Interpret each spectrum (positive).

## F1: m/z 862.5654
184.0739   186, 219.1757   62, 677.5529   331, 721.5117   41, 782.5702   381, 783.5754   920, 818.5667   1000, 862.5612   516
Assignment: Level 3: PS 42:7 | C48H80NO10P | [M+H]+. Only the total of carbons and double bonds is known. Observed at 5.9 min.
Peaks: 862.5612 precursor; 219.1757 C15H23O+

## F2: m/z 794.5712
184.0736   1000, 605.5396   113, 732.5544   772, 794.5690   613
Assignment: The ion is C45H81NO8P+. Estimated probability 0.92. Observed at 6.0 min.
Peaks: 794.5690 precursor; 184.0736 C5H15NO4P+

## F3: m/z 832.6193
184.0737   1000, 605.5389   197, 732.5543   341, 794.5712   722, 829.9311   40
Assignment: The ion is best explained as C49H87NO7P+. Observed at 6.0 min.
Peaks: 184.0737 C5H15NO4P+

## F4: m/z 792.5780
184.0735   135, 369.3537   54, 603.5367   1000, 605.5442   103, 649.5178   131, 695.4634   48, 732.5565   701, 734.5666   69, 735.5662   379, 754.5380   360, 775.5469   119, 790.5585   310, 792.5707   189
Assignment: The ion is C42H83NO10P+. Likely class: Glycerophospholipids. Estimated probability 0.98. Observed at 6.0 min.
Peaks: 792.5707 precursor; 775.5469 C42H80O10P+; 732.5565 C40H79NO8P+; 649.5178 C36H74O7P+; 603.5367 C39H71O4+; 369.3537 C27H45+; 184.0735 C5H15NO4P+

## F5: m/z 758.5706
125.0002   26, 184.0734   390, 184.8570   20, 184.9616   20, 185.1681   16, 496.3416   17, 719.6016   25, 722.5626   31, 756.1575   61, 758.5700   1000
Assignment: Lipid: PC 34:2 (C42H80NO8P, [M+H]+). Only the total of carbons and double bonds is known. Observed at 6.1 min.
Peaks: 758.5700 precursor; 496.3416 C24H51NO7P+; 184.0734 C5H15NO4P+; 125.0002 C2H6O4P+

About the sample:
Source: Mus musculus
This injection: genotype: Abca1/Abcg1 double knockout, rod specific; material: retinal tissue; time: 1 year old
Title: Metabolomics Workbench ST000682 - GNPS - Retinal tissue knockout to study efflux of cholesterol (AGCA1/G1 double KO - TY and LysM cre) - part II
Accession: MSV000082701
